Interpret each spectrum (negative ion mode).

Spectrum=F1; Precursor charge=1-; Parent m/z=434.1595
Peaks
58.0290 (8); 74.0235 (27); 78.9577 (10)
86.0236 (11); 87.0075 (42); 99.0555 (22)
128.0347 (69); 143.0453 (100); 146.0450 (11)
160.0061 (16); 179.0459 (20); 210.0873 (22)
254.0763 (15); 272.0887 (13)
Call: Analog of S-hexyl-glutathione (CCCCCCSCC(N=C(O)CCC(N)C(=O)O)C(O)=NCC(=O)O); mass difference +43.9898, +CO2. (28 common, 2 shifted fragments) Formula C17H29N3O8S, [M-H]-. Most simply a carboxyl group added, position undetermined. The link is tentative.
Peak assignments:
- 58.0290 = C2H4NO-
- 74.0235 = C2H4NO2-
- 86.0236 = C3H4NO2-
- 99.0555 = C4H7N2O-
- 128.0347 = C5H6NO3-
- 143.0453 = C5H7N2O3-
- 146.0450 = C5H8NO4-
- 210.0873 = C9H12N3O3-
- 254.0763 = C10H12N3O5-
- 272.0887 = C12H16O7-•

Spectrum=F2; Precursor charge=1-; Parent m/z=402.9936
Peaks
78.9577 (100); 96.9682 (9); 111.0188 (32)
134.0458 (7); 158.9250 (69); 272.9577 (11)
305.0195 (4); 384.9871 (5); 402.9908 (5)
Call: Level 2: Uridine 5'-diphosphate | C9H14N2O12P2 | [M-H]- | O=c1ccn(C2OC(COP(=O)(O)OP(=O)(O)O)C(O)C2O)c(=O)[nH]1 Regioisomers cannot be ruled out by MS2.
Peak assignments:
- 78.9577 = O3P- metaphosphate
- 96.9682 = H2O4P- dihydrogen phosphate
- 111.0188 = C4H3N2O2-
- 272.9577 = C8H5NO6P2-•
- 402.9908 = C9H13N2O12P2- (precursor)

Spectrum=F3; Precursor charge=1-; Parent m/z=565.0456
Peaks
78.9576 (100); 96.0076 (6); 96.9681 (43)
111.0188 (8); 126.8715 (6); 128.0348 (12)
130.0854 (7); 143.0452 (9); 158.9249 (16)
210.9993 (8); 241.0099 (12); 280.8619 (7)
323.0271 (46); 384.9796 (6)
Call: C15H23N2O17P2-; most likely C15H24N2O17P2 as [M-H]-. No structure assigned.
Peak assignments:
- 78.9576 = O3P-
- 96.0076 = C4H2NO2-
- 96.9681 = H2O4P-
- 111.0188 = C4H3N2O2-
- 128.0348 = C5H6NO3-
- 130.0854 = C6H12NO2-
- 143.0452 = C5H7N2O3-
- 210.9993 = C5H8O7P-
- 241.0099 = C6H10O8P-
- 384.9796 = C10H10O14P-
Possible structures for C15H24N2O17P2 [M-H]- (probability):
- Uridine diphosphate glucose, O=c1nc(O)ccn1C1OC(COP(=O)(O)OP(=O)(O)OC2OC(CO)C(O)C(O)C2O)C(O)C1O, p=30%
- O=CC(O)C(O)C(O)C(CO)OP(=O)(OCC1OC(n2ccc(=O)[nH]c2=O)C(O)C1O)OP(=O)(O)O, p=12%
- O=c1ccn(C2OC(COP(=O)(O)OP(=O)(O)OC3OC(C(O)CO)C(O)C3O)C(O)C2O)c(=O)[nH]1, p=6%
- O=c1ccn(C2OC(COP(=O)(O)OP(=O)(O)OCC3(O)OC(CO)C(O)C3O)C(O)C2O)c(=O)[nH]1, p=5%
- O=c1ccn(C2OC(COP(=O)(O)OP(=O)(O)OCC3OC(O)C(O)C(O)C3O)C(O)C2O)c(=O)[nH]1, p=4%
- none of these, p=43%

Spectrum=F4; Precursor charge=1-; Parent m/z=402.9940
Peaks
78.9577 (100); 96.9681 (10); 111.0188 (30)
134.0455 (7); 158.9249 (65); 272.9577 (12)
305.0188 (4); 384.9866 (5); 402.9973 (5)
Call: The ion is C9H13N2O12P2-. May be an in-source fragment.
Peak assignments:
- 78.9577 = O3P-
- 96.9681 = H2O4P-
- 111.0188 = C4H3N2O2-
- 134.0455 = C4H8NO4-
- 272.9577 = C8H5NO6P2-•

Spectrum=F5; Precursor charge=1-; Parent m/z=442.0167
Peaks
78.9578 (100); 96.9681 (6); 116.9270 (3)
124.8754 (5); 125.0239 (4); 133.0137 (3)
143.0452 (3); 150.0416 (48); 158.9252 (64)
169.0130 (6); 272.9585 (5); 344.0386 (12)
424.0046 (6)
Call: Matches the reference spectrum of Guanosine diphosphate. Formula C10H15N5O11P2, ion [M-H]-, structure Nc1nc2c(ncn2C2OC(COP(=O)(O)OP(=O)(O)O)C(O)C2O)c(=O)[nH]1.
Peak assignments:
- 78.9578 = O3P- metaphosphate
- 96.9681 = H2O4P- dihydrogen phosphate
- 150.0416 = C5H4N5O-
- 344.0386 = C10H11N5O7P- loss of H3PO4
- 424.0046 = C10H12N5O10P2- loss of H2O

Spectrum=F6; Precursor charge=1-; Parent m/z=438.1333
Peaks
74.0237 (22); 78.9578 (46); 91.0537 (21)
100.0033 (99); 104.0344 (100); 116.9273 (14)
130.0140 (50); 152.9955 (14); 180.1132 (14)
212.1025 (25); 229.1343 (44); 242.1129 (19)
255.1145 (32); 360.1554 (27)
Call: C19H24N3O7S-; most likely C19H25N3O7S as [M-H]-. No structure assigned.
Peak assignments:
- 74.0237 = C2H4NO2-
- 91.0537 = C7H7-
- 100.0033 = C3H2NO3-
- 104.0344 = C3H6NO3-
- 130.0140 = C4H4NO4-
- 152.9955 = C2H5N2O4S-
- 180.1132 = C9H14N3O-
- 212.1025 = C9H14N3O3-
- 242.1129 = C10H16N3O4-
- 255.1145 = C12H19N2O2S-
- 360.1554 = C18H22N3O5- loss of CH2O2S
Possible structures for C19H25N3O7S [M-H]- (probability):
- CC1(C)SC(C(NC(=O)Cc2ccccc2)C(=O)NC(CO)C(=O)O)NC1C(=O)O (in silico), p=13%
- CC1(C)SC(C(N=C(O)Cc2ccccc2)C(=O)OCC(N)C(=O)O)NC1C(=O)O, p=9%
- CC1(C)SC(C(NC(=O)Cc2ccccc2)C(=O)O)NC1C(=O)NC(CO)C(=O)O (in silico), p=3%
- none of these, p=75%

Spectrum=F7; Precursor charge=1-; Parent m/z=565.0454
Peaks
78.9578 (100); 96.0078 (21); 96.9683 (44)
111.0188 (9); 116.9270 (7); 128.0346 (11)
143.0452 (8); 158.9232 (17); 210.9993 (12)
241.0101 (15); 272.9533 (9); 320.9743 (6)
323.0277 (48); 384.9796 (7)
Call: C15H23N2O17P2-; most likely C15H24N2O17P2 as [M-H]-. No structure assigned.
Peak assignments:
- 78.9578 = O3P-
- 96.0078 = C4H2NO2-
- 96.9683 = H2O4P-
- 111.0188 = C4H3N2O2-
- 128.0346 = C5H6NO3-
- 143.0452 = C5H7N2O3-
- 210.9993 = C5H8O7P-
- 241.0101 = C6H10O8P-
- 323.0277 = C7H17O10P2-
- 384.9796 = C10H10O14P-
Possible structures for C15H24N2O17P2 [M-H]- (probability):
- Uridine diphosphate glucose, O=c1nc(O)ccn1C1OC(COP(=O)(O)OP(=O)(O)OC2OC(CO)C(O)C(O)C2O)C(O)C1O, p=30%
- O=CC(O)C(O)C(O)C(CO)OP(=O)(OCC1OC(n2ccc(=O)[nH]c2=O)C(O)C1O)OP(=O)(O)O, p=12%
- O=c1ccn(C2OC(COP(=O)(O)OP(=O)(O)OC3OC(C(O)CO)C(O)C3O)C(O)C2O)c(=O)[nH]1, p=6%
- O=c1ccn(C2OC(COP(=O)(O)OP(=O)(O)OCC3(O)OC(CO)C(O)C3O)C(O)C2O)c(=O)[nH]1, p=5%
- O=c1ccn(C2OC(COP(=O)(O)OP(=O)(O)OCC3OC(O)C(O)C(O)C3O)C(O)C2O)c(=O)[nH]1, p=4%
- none of these, p=43%

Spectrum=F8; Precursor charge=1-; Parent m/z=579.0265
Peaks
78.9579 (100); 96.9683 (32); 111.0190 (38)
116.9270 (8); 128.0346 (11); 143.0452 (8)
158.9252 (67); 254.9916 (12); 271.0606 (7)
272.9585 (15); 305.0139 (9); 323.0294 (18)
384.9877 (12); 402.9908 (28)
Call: C15H22N2O18P2, seen as [M-H]-. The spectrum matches Uridine 5'-diphosphoglucuronic acid, O=C(O)C1OC(OP(=O)(O)OP(=O)(O)OCC2OC(n3ccc(=O)[nH]c3=O)C(O)C2O)C(O)C(O)C1O (MSI level 2). Stereochemistry is not determined.
Peak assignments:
- 78.9579 = O3P-
- 96.9683 = H2O4P-
- 111.0190 = C4H3N2O2-
- 323.0294 = C14H12O7P-

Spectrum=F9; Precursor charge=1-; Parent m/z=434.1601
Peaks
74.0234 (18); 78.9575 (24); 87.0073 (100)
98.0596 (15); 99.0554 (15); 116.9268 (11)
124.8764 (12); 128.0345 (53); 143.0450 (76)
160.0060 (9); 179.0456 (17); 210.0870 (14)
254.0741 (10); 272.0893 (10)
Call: C17H28N3O8S-; most likely C17H29N3O8S as [M-H]-. No structure assigned.
Peak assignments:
- 74.0234 = C2H4NO2-
- 87.0073 = C3H3O3-
- 98.0596 = C5H8NO-
- 99.0554 = C4H7N2O-
- 128.0345 = C5H6NO3-
- 143.0450 = C5H7N2O3-
- 160.0060 = C5H6NO3S-
- 179.0456 = C8H7N2O3-
- 210.0870 = C9H12N3O3-
- 254.0741 = C14H12N3S-
- 272.0893 = C7H18N3O6S-
Possible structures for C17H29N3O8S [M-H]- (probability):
- CCCC(O)C(CC=O)SCC(NC(=O)CCC(N)C(=O)O)C(=O)NCC(=O)O, p=10%
- none of these, p=90%

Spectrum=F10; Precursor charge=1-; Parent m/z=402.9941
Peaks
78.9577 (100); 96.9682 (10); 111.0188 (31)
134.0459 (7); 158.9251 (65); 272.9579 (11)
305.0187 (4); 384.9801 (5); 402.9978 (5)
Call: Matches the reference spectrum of Uridine 5'-diphosphate. Formula C9H14N2O12P2, ion [M-H]-, structure O(CC1OC(n2ccc(=O)[nH]c2=O)C(O)C1O)P(=O)(O)OP(=O)(O)O. Co-elutes with F8, which gives this ion as a fragment: possibly formed in the source.
Peak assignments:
- 78.9577 = O3P- metaphosphate
- 96.9682 = H2O4P- dihydrogen phosphate
- 111.0188 = C4H3N2O2-
- 272.9579 = C8H5NO6P2-•
- 384.9801 = C9H11N2O11P2- loss of H2O

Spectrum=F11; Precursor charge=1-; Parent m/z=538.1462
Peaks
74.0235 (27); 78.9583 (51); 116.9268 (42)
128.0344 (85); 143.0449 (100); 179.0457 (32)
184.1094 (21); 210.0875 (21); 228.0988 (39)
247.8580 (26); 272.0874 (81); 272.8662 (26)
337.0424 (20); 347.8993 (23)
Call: C21H27F3N3O8S-; most likely C19H27N3O6S as [M+CF3COO]-. No structure assigned. This ion alone may not settle the call.
Peak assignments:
- 74.0235 = C2H4NO2-
- 184.1094 = C5H15FN3O3-

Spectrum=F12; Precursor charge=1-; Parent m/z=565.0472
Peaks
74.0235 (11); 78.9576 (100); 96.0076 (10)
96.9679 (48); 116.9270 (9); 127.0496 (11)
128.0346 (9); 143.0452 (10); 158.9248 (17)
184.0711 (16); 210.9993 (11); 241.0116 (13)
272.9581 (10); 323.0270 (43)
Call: C15H23N2O17P2-; most likely C15H24N2O17P2 as [M-H]-. No structure assigned.
Peak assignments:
- 74.0235 = C2H4NO2-
- 78.9576 = O3P-
- 96.0076 = C4H2NO2-
- 96.9679 = H2O4P-
- 127.0496 = C5H7N2O2-
- 128.0346 = C5H6NO3-
- 143.0452 = C5H7N2O3-
- 210.9993 = C5H8O7P-
Possible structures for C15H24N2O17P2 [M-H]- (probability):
- Uridine diphosphate glucose, O=c1nc(O)ccn1C1OC(COP(=O)(O)OP(=O)(O)OC2OC(CO)C(O)C(O)C2O)C(O)C1O, p=30%
- O=CC(O)C(O)C(O)C(CO)OP(=O)(OCC1OC(n2ccc(=O)[nH]c2=O)C(O)C1O)OP(=O)(O)O, p=12%
- O=c1ccn(C2OC(COP(=O)(O)OP(=O)(O)OC3OC(C(O)CO)C(O)C3O)C(O)C2O)c(=O)[nH]1, p=6%
- O=c1ccn(C2OC(COP(=O)(O)OP(=O)(O)OCC3(O)OC(CO)C(O)C3O)C(O)C2O)c(=O)[nH]1, p=5%
- O=c1ccn(C2OC(COP(=O)(O)OP(=O)(O)OCC3OC(O)C(O)C(O)C3O)C(O)C2O)c(=O)[nH]1, p=4%
- none of these, p=43%

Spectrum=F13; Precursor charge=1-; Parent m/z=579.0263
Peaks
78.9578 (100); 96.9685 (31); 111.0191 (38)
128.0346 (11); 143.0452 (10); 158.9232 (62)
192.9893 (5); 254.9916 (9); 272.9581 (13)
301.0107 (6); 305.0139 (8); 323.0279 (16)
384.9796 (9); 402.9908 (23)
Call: Neutral formula C15H22N2O18P2 ([M-H]-); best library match Uridine 5'-diphosphoglucuronic acid, SMILES c1(=O)[nH]c(=O)ccn1C1OC(COP(=O)(O)OP(=O)(O)OC2OC(C(=O)O)C(O)C(O)C2O)C(O)C1O. Regioisomers cannot be ruled out by MS2.
Peak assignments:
- 78.9578 = O3P-
- 96.9685 = H2O4P-
- 111.0191 = C4H3N2O2-
- 192.9893 = C5H6O6P-
- 323.0279 = C7H17O10P2-
- 384.9796 = C10H10O14P-

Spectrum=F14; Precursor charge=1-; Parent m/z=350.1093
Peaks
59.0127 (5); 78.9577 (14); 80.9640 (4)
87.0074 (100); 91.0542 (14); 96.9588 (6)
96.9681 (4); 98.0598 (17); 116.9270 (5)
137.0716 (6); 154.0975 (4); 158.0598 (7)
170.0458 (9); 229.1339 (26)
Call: C13H20NO10-; most likely C13H21NO10 as [M-H]-. No structure assigned.
Peak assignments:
- 59.0127 = C2H3O2-
- 87.0074 = C3H3O3-
- 91.0542 = C7H7-
- 98.0598 = C5H8NO-
- 158.0598 = C10H8NO-
Possible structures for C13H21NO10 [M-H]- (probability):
- N-Acetyl-9-O-acetylneuraminic acid, CC(=O)NC1C(O)CC(O)(C(=O)O)OC1C(O)C(O)COC(C)=O, p=30%
- 7-O-Acetyl-N-acetylneuraminic acid, CC(=O)NC1C(O)CC(O)(C(=O)O)OC1C(OC(C)=O)C(O)CO, p=8%
- CC(=O)NC1C(O)CC(O)(C(=O)O)OC1C(=O)C(O)C(O)C(C)O, p=4%
- CC(=O)NC(C(O)CC(=O)C(=O)O)C(O)C(O)C(O)COC(C)=O, p=4%
- CC(=O)N(C(C)=O)C1C(O)CC(O)(C(=O)O)OC1C(O)C(O)CO, p=4%
- none of these, p=50%

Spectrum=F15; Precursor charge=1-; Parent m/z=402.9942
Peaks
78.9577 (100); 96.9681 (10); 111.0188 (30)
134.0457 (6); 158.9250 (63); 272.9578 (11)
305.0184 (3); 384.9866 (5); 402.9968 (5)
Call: The ion is C9H13N2O12P2-. May be an in-source fragment.
Peak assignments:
- 78.9577 = O3P-
- 96.9681 = H2O4P-
- 111.0188 = C4H3N2O2-
- 134.0457 = C4H8NO4-
- 272.9578 = C8H5NO6P2-•

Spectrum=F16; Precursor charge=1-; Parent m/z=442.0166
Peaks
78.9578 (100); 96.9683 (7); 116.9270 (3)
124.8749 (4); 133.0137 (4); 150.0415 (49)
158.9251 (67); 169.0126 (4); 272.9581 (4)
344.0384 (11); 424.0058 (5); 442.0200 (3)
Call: Guanosine diphosphate, C10H15N5O11P2, [M-H]-, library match (level 2). SMILES [nH]1c(N)nc2c(ncn2C2OC(COP(=O)(O)OP(=O)(O)O)C(O)C2O)c1=O.
Peak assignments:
- 78.9578 = O3P- metaphosphate
- 96.9683 = H2O4P- dihydrogen phosphate
- 150.0415 = C5H4N5O-
- 344.0384 = C10H11N5O7P- loss of H3PO4

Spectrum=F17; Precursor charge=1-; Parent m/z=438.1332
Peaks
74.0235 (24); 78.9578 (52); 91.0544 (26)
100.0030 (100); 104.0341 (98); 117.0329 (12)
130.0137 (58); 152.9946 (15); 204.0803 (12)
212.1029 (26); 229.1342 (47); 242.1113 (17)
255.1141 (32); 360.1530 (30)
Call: C19H24N3O7S-; most likely C19H25N3O7S as [M-H]-. No structure assigned.
Peak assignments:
- 74.0235 = C2H4NO2-
- 91.0544 = C7H7-
- 100.0030 = C3H2NO3-
- 104.0341 = C3H6NO3-
- 117.0329 = C8H5O-
- 130.0137 = C4H4NO4-
- 212.1029 = C9H14N3O3-
- 242.1113 = C16H18S-•
- 360.1530 = C18H22N3O5- loss of CH2O2S
Possible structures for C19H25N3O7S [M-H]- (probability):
- CC1(C)SC(C(NC(=O)Cc2ccccc2)C(=O)NC(CO)C(=O)O)NC1C(=O)O (in silico), p=13%
- CC1(C)SC(C(N=C(O)Cc2ccccc2)C(=O)OCC(N)C(=O)O)NC1C(=O)O, p=9%
- CC1(C)SC(C(NC(=O)Cc2ccccc2)C(=O)O)NC1C(=O)NC(CO)C(=O)O (in silico), p=3%
- none of these, p=75%

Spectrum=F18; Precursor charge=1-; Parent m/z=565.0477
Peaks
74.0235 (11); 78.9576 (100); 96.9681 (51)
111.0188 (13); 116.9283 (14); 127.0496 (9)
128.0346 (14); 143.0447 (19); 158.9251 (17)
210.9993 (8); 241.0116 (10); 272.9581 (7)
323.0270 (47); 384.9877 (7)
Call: C15H23N2O17P2-; most likely C15H24N2O17P2 as [M-H]-. No structure assigned. Likely class: Pyrimidine nucleotides.
Peak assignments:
- 74.0235 = C2H4NO2-
- 78.9576 = O3P-
- 96.9681 = H2O4P-
- 111.0188 = C4H3N2O2-
- 127.0496 = C5H7N2O2-
- 128.0346 = C5H6NO3-
- 143.0447 = C5H7N2O3-
- 210.9993 = C5H8O7P-
Possible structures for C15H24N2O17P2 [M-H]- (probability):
- Uridine diphosphate glucose, O=c1nc(O)ccn1C1OC(COP(=O)(O)OP(=O)(O)OC2OC(CO)C(O)C(O)C2O)C(O)C1O, p=30%
- O=CC(O)C(O)C(O)C(CO)OP(=O)(OCC1OC(n2ccc(=O)[nH]c2=O)C(O)C1O)OP(=O)(O)O, p=12%
- O=c1ccn(C2OC(COP(=O)(O)OP(=O)(O)OC3OC(C(O)CO)C(O)C3O)C(O)C2O)c(=O)[nH]1, p=6%
- O=c1ccn(C2OC(COP(=O)(O)OP(=O)(O)OCC3(O)OC(CO)C(O)C3O)C(O)C2O)c(=O)[nH]1, p=5%
- O=c1ccn(C2OC(COP(=O)(O)OP(=O)(O)OCC3OC(O)C(O)C(O)C3O)C(O)C2O)c(=O)[nH]1, p=4%
- none of these, p=43%

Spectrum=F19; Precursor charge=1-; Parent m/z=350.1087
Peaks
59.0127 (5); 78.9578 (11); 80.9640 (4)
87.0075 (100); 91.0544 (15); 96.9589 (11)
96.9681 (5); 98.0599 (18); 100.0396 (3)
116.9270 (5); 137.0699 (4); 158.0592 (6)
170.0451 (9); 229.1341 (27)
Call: C13H20NO10-; most likely C13H21NO10 as [M-H]-. No structure assigned.
Peak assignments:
- 59.0127 = C2H3O2-
- 87.0075 = C3H3O3-
- 91.0544 = C7H7-
- 98.0599 = C5H8NO-
- 158.0592 = C10H8NO-
- 170.0451 = C7H8NO4-
Possible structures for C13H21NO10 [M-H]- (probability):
- N-Acetyl-9-O-acetylneuraminic acid, CC(=O)NC1C(O)CC(O)(C(=O)O)OC1C(O)C(O)COC(C)=O, p=30%
- 7-O-Acetyl-N-acetylneuraminic acid, CC(=O)NC1C(O)CC(O)(C(=O)O)OC1C(OC(C)=O)C(O)CO, p=8%
- CC(=O)NC1C(O)CC(O)(C(=O)O)OC1C(=O)C(O)C(O)C(C)O, p=4%
- CC(=O)NC(C(O)CC(=O)C(=O)O)C(O)C(O)C(O)COC(C)=O, p=4%
- CC(=O)N(C(C)=O)C1C(O)CC(O)(C(=O)O)OC1C(O)C(O)CO, p=4%
- none of these, p=50%

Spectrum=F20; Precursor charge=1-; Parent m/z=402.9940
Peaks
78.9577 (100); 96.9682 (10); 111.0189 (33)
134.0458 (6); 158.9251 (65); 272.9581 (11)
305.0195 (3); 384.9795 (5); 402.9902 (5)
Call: C9H14N2O12P2, seen as [M-H]-. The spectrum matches Uridine 5'-diphosphate, C(OP(=O)(O)OP(=O)(O)O)C1OC(n2ccc(=O)[nH]c2=O)C(O)C1O (MSI level 2).
Peak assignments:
- 78.9577 = O3P- metaphosphate
- 96.9682 = H2O4P- dihydrogen phosphate
- 111.0189 = C4H3N2O2-
- 272.9581 = C8H5NO6P2-•
- 402.9902 = C9H13N2O12P2- (precursor)

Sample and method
Source given for the study: Rattus norvegicus
Mass spectrometer: Thermo Q Exactive HF-X Orbitrap
Sample: method: negative ion mode, reversed phase HSS T3; chromatography: Reversed phase; ACQUITY UPLC HSS T3 (100 x 2.1mm,1.8um); material: Rat H9C2 cell line
Study: The metabolic effects of succinylation and desuccinylation of HADHB at lysine 292
